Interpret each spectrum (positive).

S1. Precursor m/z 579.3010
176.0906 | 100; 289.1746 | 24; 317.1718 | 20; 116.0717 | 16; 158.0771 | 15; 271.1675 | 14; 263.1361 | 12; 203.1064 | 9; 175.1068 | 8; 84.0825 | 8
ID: Unassigned. Retention time: 3.7 min.

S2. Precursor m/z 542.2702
187.1445 | 100 [C9H19N2O2+]; 295.1627 | 94; 265.1529 | 86 [C14H21N2O3+]; 218.1024 | 79 [C9H16NO5+]; 313.1750 | 71 [C15H25N2O5+]; 279.1689 | 64 [C15H23N2O3+]; 279.1330 | 51 [C14H19N2O4+]; 200.0908 | 50 [C9H14NO4+]; 269.1488 | 42 [C13H21N2O4+]; 184.0586 | 42
ID: C25H40N3O10+; most likely C25H39N3O10 as [M+H]+. No structure assigned. Class: Carboxylic acids and derivatives. Retention time: 3.4 min.
Structure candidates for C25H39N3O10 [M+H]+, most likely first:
  CC(C)CC(NC(=O)C(NCC(=O)C(O)C(O)C(O)CO)C(C)O)C(=O)NC(Cc1ccccc1)C(=O)O (in silico): 18%
  CCC(C)C(NC(=O)C(NCC(=O)C(O)C(O)C(O)CO)C(C)O)C(=O)NC(Cc1ccccc1)C(=O)O (in silico): 3%
  other: 79%

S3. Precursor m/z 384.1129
252.0723 | 100 [C9H10N5O4+]; 162.0763 | 55; 192.0529 | 40 [C9H8N2O3+•]; 188.0566 | 35 [C8H6N5O+]; 136.0618 | 32 [C5H6N5+]; 234.0600 | 31 [C8H12NO7+]; 178.0520 | 21; 206.0686 | 15 [C10H10N2O3+•]; 253.0730 | 13; 120.0789 | 12
ID: Level 3: C14H17N5O8 | [M+H]+ | S-N6-succinyladenosine or isomer | O=C(O)CC(Nc1ncnc2c1ncn2C1OC(CO)C(O)C1O)C(=O)O. Retention time: 2.4 min.

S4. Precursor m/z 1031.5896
480.2761 | 100; 481.2781 | 34; 462.2668 | 22; 498.2878 | 19; 516.2961 | 11; 482.2725 | 10; 463.2673 | 7; 499.2961 | 6; 126.0216 | 5 [C2H8NO3S+]; 1031.6028 | 4
ID: Composition C52H91N2O14S2+; not identified further. Class: Steroids and steroid derivatives. Retention time: 4.2 min.
Structure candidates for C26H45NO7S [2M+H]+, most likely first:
  taurohyocholic acid, CC(CCC(=O)NCCS(=O)(=O)O)C1CCC2C3C(O)C(O)C4CC(O)CCC4(C)C3CCC12C: 30%
  other: 70%

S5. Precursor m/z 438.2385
147.0443 | 100 [C9H7O2+]; 204.1010 | 65 [C12H14NO2+]; 292.2027 | 14; 119.0499 | 12 [C8H7O+]; 205.1045 | 11; 275.1783 | 9 [C21H23+]; 218.1163 | 5; 221.1239 | 5; 206.1176 | 4; 201.0527 | 4
ID: Level 3: C25H31N3O4 | [M+H]+ | Dicoumaroyl Spermidine or isomer | C(CNCCCCNC(=O)C=Cc1ccc(O)cc1)CNC(=O)C=Cc1ccc(O)cc1. (Benzenoids / Benzene and substituted derivatives). Retention time: 3.7 min.

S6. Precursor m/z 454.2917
313.2719 | 100 [C19H37O3+]; 282.2740 | 46; 314.2769 | 21; 109.1036 | 13; 98.9819 | 12; 283.2823 | 11; 239.2388 | 9; 155.0105 | 9 [C3H8O5P+]; 347.2193 | 9; 165.0901 | 9 [C10H13O2+]
ID: Fragments are those of a lysophosphatidylethanolamine. Mass fits LPE 16:0, C21H44NO7P, as [M+H]+. The spectrum gives chain length, not branching or attachment site. Retention time: 6.6 min.

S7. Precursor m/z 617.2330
177.0543 | 100 [C10H9O3+]; 145.0295 | 15; 178.0568 | 13; 265.1532 | 4 [C14H21N2O3+]
ID: C30H37N2O12+; most likely C30H36N2O12 as [M+H]+. No structure assigned. Retention time: 3.8 min.
Structure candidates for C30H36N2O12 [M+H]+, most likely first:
  COc1cc(C=CC(=O)NCCCCNC(=O)C=Cc2ccc(OC3OC(C(=O)O)C(O)C(O)C3O)c(OC)c2)ccc1O (in silico): 20%
  other: 80%

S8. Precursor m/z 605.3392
295.1642 | 100 [C15H23N2O4+]; 323.1585 | 84 [C16H23N2O5+]; 313.1732 | 76; 341.1722 | 71 [C16H25N2O6+]; 279.1312 | 65; 229.1551 | 62 [C11H21N2O3+]; 331.1847 | 59 [C15H27N2O6+]; 265.1525 | 55; 293.1480 | 43 [C15H21N2O4+]; 218.1020 | 41 [C9H16NO5+]
ID: C27H49N4O11+; most likely C27H48N4O11 as [M+H]+. No structure assigned. Class: Carboxylic acids and derivatives. Retention time: 3.5 min.

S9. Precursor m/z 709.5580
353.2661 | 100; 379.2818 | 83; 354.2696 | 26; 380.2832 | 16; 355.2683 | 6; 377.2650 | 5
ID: Unassigned. Retention time: 8.2 min.

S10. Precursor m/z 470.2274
220.0964 | 100 [C12H14NO3+]; 163.0388 | 92 [C9H7O3+]; 308.1955 | 38 [C16H26N3O3+]; 291.1702 | 21 [C16H23N2O3+]; 237.1216 | 13; 221.1017 | 12; 292.1739 | 8; 219.1124 | 6; 145.0301 | 6; 213.1193 | 6
ID: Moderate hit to Di-caffeoyl-spermidine, O=C(C=Cc1ccc(O)c(O)c1)NCCCCNCCCNC(=O)C=Cc1ccc(O)c(O)c1; C25H31N3O6 as [M+H]+. The formula is firmer than the structure. Retention time: 3.4 min.

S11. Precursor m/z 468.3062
110.0719 | 100 [C5H8N3+]; 156.0758 | 87 [C6H10N3O2+]; 468.3070 | 35 [C24H42N3O6+ precursor]; 422.3026 | 24 [C23H40N3O4+ loss of CH2O2]; 109.1018 | 9 [C8H13+]; 159.1173 | 8 [C12H15+]; 125.0963 | 7 [C8H13O+]; 157.0778 | 6; 147.0425 | 6; 173.1210 | 6
ID: C24H42N3O6+; most likely C24H41N3O6 as [M+H]+. No structure assigned. Class: Carboxylic acids and derivatives. Retention time: 4.5 min.

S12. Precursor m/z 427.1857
177.0541 | 100 [C10H9O3+]; 145.0288 | 46 [C9H5O2+]; 163.0384 | 28; 178.0575 | 10; 117.0344 | 8; 149.0597 | 7 [C9H9O2+]; 135.0442 | 5 [C8H7O2+]
ID: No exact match. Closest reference: Feruloylputrescine, COc1cc(C=CC(=O)NCCCCN)ccc1O ([M+H]+ 265.1547), shifted by +162.0317 (+C9H6O3). So [M+H]+ of C23H26N2O6. Likely change: a caffeoyl group added. The link is tentative. Retention time: 4.1 min.

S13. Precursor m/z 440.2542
206.1163 | 100 [C12H16NO2+]; 147.0442 | 78 [C9H7O2+]; 294.2162 | 15 [C16H28N3O2+]; 204.0996 | 12; 116.0717 | 10; 277.1859 | 10; 107.0492 | 9 [C7H7O+]; 177.0536 | 7 [C10H9O3+]; 265.0989 | 7; 149.0576 | 6
ID: C25H34N3O4+; most likely C25H33N3O4 as [M+H]+. No structure assigned. Retention time: 3.6 min.
Structure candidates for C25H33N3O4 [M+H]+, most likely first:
  O=C(C=Cc1ccc(O)cc1)NCCCCNCCCNC(=O)CCc1ccc(O)cc1 (in silico): 19%
  other: 81%

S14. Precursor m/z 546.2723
466.3151 | 100 [C26H44NO6+ loss of SO3]; 305.2102 | 67 [C19H29O3+]; 467.3189 | 39; 123.0439 | 31 [C7H7O2+]; 306.2130 | 18; 407.2455 | 12 [C20H39O6S+]; 277.2176 | 12; 85.0285 | 10 [C4H5O2+]; 144.1048 | 7; 149.0571 | 7
ID: C26H44NO9S+; most likely C26H43NO9S as [M+H]+. No structure assigned. Retention time: 5.2 min.
Structure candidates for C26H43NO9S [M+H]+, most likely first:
  C[N+](C)(C)CC(CC(=O)[O-])OC(=O)CCCCCCCCCCCCc1cc(O)cc(OS(=O)(=O)O)c1 (in silico): 22%
  other: 78%

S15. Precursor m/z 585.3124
310.1771 | 100; 230.1403 | 65 [C14H18N2O+•]; 213.1224 | 63 [C10H17N2O3+]; 309.1784 | 52; 291.1703 | 38 [C16H23N2O3+]; 248.1480 | 24 [C11H22NO5+]; 212.1275 | 22 [C11H18NO3+]; 549.2945 | 20 [C27H41N4O8+ loss of 2 H2O]; 261.1571 | 18; 337.1765 | 18 [C17H25N2O5+]
ID: C27H45N4O10+; most likely C27H44N4O10 as [M+H]+. No structure assigned. Class: Carboxylic acids and derivatives. Retention time: 2.9 min.
Structure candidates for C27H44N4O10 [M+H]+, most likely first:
  CC(C)CC(NCC(=O)C(O)C(O)C(O)CO)C(=O)N1CCCC1C(=O)N1CCCC1C(=O)N1CCCC1C(=O)O (in silico): 15%
  CCC(C)C(NCC(=O)C(O)C(O)C(O)CO)C(=O)N1CCCC1C(=O)N1CCCC1C(=O)N1CCCC1C(=O)O (in silico): 5%
  other: 80%

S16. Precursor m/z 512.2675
209.1309 | 100 [C16H17+]; 210.1353 | 18; 333.2189 | 17 [C24H29O+]; 351.2270 | 17; 126.0229 | 13; 199.1482 | 12 [C15H19+]; 227.1445 | 10; 177.0539 | 10 [C10H9O3+]; 241.1581 | 9 [C17H21O+]; 173.0923 | 8
ID: Composition C26H42NO7S+; not identified further. Class: Steroids and steroid derivatives. Retention time: 4.2 min.

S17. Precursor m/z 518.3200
459.2456 | 100 [C21H41NaO7P+ loss of C3H9N]; 104.1074 | 44 [C5H14NO+]; 313.2709 | 32; 146.9805 | 25; 460.2512 | 18; 184.0747 | 10 [C12H10NO+]; 518.3200 | 10 [C24H50NNaO7P+ precursor]; 314.2778 | 8; 176.9928 | 6 [C3H7NaO5P+]; 461.2471 | 5
ID: Lipid LPC 16:0 (C24H50NO7P, [M+Na]+); chains and positions are not fixed. Retention time: 6.7 min.

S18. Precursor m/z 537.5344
282.2783 | 100 [C18H36NO+]; 283.2737 | 16 [C17H35N2O+]; 281.2904 | 11; 300.3065 | 8; 246.1537 | 5; 254.2388 | 5; 166.9731 | 4
ID: C34H69N2O2+; most likely C34H68N2O2 as [M+H]+. No structure assigned. Retention time: 10.1 min.
Structure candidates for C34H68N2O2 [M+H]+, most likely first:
  N-[2-(hexadecanoylamino)ethyl]hexadecanamide, CCCCCCCCCCCCCCCC(=O)NCCNC(=O)CCCCCCCCCCCCCCC: 50%
  other: 50%

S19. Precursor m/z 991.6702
496.3383 | 100; 497.3440 | 26; 991.6772 | 17 [C48H101N2O14P2+ precursor]; 104.1080 | 9; 184.0740 | 7 [C5H15NO4P+]
ID: Composition C48H101N2O14P2+; not identified further. Class: Glycerophospholipids. Retention time: 6.7 min.

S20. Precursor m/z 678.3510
462.2666 | 100 [C22H40NO9+]; 337.2520 | 36 [C24H33O+]; 463.2680 | 32; 480.2766 | 19; 319.2434 | 9; 338.2540 | 8; 464.2688 | 6; 177.0570 | 5; 227.1413 | 5 [C16H19O+]; 208.0626 | 5 [C7H14NO4S+]
ID: C32H56NO12S+; most likely C32H55NO12S as [M+H]+. No structure assigned. Retention time: 4.3 min.
Structure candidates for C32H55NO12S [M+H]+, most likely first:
  CC(CCC(=O)NCCS(=O)(=O)O)C1CCC2C3C(O)CC4CC(OC5OC(CO)C(O)C(O)C5O)CCC4(C)C3CC(O)C12C: 43%
  other: 57%

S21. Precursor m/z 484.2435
177.0538 | 100 [C10H9O3+]; 220.0957 | 44 [C12H14NO3+]; 234.1117 | 31; 145.0277 | 31; 163.0384 | 27 [C9H7O3+]; 322.2140 | 15; 308.1953 | 14 [C16H26N3O3+]; 178.0575 | 11; 187.1439 | 9; 291.1714 | 9 [C16H23N2O3+]
ID: Formula C26H33N3O6, ion [M+H]+. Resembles Caffeoyl,feruloyl-spermidine (COc1cc(C=CC(=O)NCCCCNCCCNC(=O)C=Cc2ccc(O)c(O)c2)ccc1O) but not peak for peak; possibly an isomer. Belongs to Phenylpropanoids and polyketides / Cinnamic acids and derivatives. Retention time: 3.6 min.

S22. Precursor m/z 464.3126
292.2981 | 100 [C20H38N+]; 293.3035 | 26; 310.3095 | 23 [C20H40NO+]; 311.3198 | 11; 149.1327 | 9 [C11H17+]; 130.0491 | 8 [C5H8NO3+]; 95.0856 | 7 [C7H11+]; 98.9872 | 7; 131.0869 | 6; 155.0059 | 6
ID: C23H47NO6P+; most likely C23H46NO6P as [M+H]+. No structure assigned. Class: Glycerophospholipids. Retention time: 6.9 min.
Structure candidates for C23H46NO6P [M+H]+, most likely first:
  CCCCCC=CCC=CCCCCCCCCNCCOP(=O)(O)OCC(O)CO (in silico): 14%
  other: 86%

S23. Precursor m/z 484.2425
177.0541 | 100 [C10H9O3+]; 220.0964 | 58 [C12H14NO3+]; 145.0292 | 31; 187.1439 | 23 [C9H19N2O2+]; 163.0391 | 18 [C9H7O3+]; 178.0565 | 15; 291.1691 | 13 [C16H23N2O3+]; 322.2083 | 11; 308.1946 | 11 [C16H26N3O3+]; 234.1113 | 9 [C13H16NO3+]
ID: [M+H]+ of C26H33N3O6: Caffeoyl,feruloyl-spermidine, COc1cc(C=CC(=O)NCCCCNCCCNC(=O)C=Cc2ccc(O)c(O)c2)ccc1O, or an isomer much like it. Retention time: 3.6 min.
Structure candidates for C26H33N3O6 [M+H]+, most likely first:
  Caffeoyl,feruloyl-spermidine, COc1cc(C=CC(=O)NCCCCNCCCNC(=O)C=Cc2ccc(O)c(O)c2)ccc1O: 18%
  COc1cc(C=CC(=O)N(CCCCN)CCCNC(=O)C=Cc2ccc(O)c(O)c2)ccc1O (in silico): 3%
  other: 79%

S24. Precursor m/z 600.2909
204.1005 | 100 [C12H14NO2+]; 147.0441 | 89 [C9H7O2+]; 275.1737 | 63 [C16H23N2O2+]; 180.1013 | 54 [C10H14NO2+]; 400.2238 | 53 [C22H30N3O4+]; 273.1590 | 47 [C16H21N2O2+]; 216.1243 | 40 [C13H16N2O+•]; 150.0910 | 32 [C9H12NO+]; 370.2126 | 29 [C21H28N3O3+]; 418.2295 | 28
ID: C31H42N3O9+; most likely C31H41N3O9 as [M+H]+. No structure assigned. Retention time: 3.7 min.
Structure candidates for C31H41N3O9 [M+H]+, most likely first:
  O=C(C=Cc1ccc(O)cc1)NCCCN(CCCCNCC(=O)C(O)C(O)C(O)CO)C(=O)C=Cc1ccc(O)cc1 (in silico): 14%
  other: 86%

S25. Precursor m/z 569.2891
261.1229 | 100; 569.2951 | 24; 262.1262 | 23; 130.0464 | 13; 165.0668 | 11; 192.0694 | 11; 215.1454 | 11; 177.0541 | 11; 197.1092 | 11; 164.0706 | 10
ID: Unassigned. Retention time: 4.6 min.

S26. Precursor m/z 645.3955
469.3636 | 100 [C29H50NaO3+]; 470.3686 | 38; 645.3932 | 25 [C35H58NaO9+ precursor]; 199.0240 | 13 [C8H7O6+]; 165.0926 | 8; 471.3689 | 5
ID: C35H58NaO9+; most likely C35H58O9 as [M+Na]+. No structure assigned. Retention time: 7.5 min.

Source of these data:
Sample origin: Mus musculus
Acquired on: maXis
Preparation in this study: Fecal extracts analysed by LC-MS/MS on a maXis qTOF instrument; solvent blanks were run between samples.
This injection: method: maXis qTOF, LC-MS/MS; material: feces; treatment: antibiotics (ampicillin, vancomycin, neomycin, metronidazole) and bile acid gavage; time: week 1
Dataset: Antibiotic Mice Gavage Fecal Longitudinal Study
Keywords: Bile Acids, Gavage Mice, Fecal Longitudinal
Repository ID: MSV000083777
